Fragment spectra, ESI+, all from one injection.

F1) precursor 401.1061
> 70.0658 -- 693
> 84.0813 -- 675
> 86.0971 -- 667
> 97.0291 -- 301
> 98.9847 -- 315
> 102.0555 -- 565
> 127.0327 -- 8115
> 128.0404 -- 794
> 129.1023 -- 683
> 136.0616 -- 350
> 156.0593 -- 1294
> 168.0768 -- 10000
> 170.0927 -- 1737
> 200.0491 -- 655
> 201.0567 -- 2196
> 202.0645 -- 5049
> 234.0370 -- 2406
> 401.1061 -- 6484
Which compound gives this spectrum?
Ion C14H21N6O4S2+, likely [M+H]+ of C14H20N6O4S2; structure open. Class: Carboxylic acids and derivatives. tR 2.7 min.
Structure candidates for C14H20N6O4S2 [M+H]+, most likely first: ovothiol A disulfide, Cn1cnc(SSc2ncn(C)c2CC(N)C(=O)O)c1CC(N)C(=O)O, p=0.44; Cn1cnc(CC(N)C(=O)O)c1SSc1c(CC(N)C(=O)O)ncn1C, p=0.14; not listed, p=0.42
Fragment ions: 70.0658: C4H8N+; 84.0813: C5H10N+; 86.0971: C5H12N+; 102.0555: C4H8NO2+; 127.0327: C5H7N2S+; 129.1023: C6H13N2O+; 156.0593: C6H10N3S+; 168.0768: C7H10N3O2+; 170.0927: C7H12N3O2+; 200.0491: C7H10N3O2S+; 202.0645: C7H12N3O2S+; 234.0370: C7H12N3O2S2+; 401.1061: C14H21N6O4S2+ (precursor)

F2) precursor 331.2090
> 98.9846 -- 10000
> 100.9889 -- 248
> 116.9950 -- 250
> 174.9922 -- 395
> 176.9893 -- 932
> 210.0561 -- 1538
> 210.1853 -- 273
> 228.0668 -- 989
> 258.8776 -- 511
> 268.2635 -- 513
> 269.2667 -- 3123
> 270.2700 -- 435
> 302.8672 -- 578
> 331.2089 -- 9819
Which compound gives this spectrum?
Ion C15H32NaO6+, likely [M+Na]+ of C15H32O6; structure open. Another ion of the same compound would help confirm this. tR 2.7 min.

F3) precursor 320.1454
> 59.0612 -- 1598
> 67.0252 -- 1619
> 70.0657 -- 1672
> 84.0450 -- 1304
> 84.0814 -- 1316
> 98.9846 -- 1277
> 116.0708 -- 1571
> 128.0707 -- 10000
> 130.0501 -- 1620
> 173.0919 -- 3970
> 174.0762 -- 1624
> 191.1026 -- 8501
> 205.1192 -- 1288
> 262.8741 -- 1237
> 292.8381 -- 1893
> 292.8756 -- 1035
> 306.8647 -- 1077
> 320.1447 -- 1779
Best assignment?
Ion C12H22N3O7+, likely [M+H]+ of C12H21N3O7; structure open. tR 2.7 min.
Structure candidates for C12H21N3O7 [M+H]+, most likely first: gamma-glutamyl-meso-diaminopimelic acid, NC(CCCC(NC(=O)CCC(N)C(=O)O)C(=O)O)C(=O)O, p=0.33; not listed, p=0.67
Fragment ions: 59.0612: C2H7N2+; 70.0657: C4H8N+; 84.0450: C4H6NO+; 84.0814: C5H10N+; 116.0708: C5H10NO2+; 128.0707: C6H10NO2+; 130.0501: C5H8NO3+; 173.0919: C7H13N2O3+; 174.0762: C7H12NO4+; 191.1026: C7H15N2O4+; 205.1192: C8H17N2O4+; 320.1447: C12H22N3O7+ (precursor)

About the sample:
Organism or sample type: Bathymodiolus brooksi
Acquired on: Q Exactive
Preparation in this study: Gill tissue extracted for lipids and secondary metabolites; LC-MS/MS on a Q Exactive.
Study design: Gill tissue from different Bathymodiolus mussel species was extracted to profile lipids and secondary metabolites by LC-MS/MS. The design compares species, with several individuals per species.
Sample metadata: material: gill tissue
Title: Bathymodiolus comp
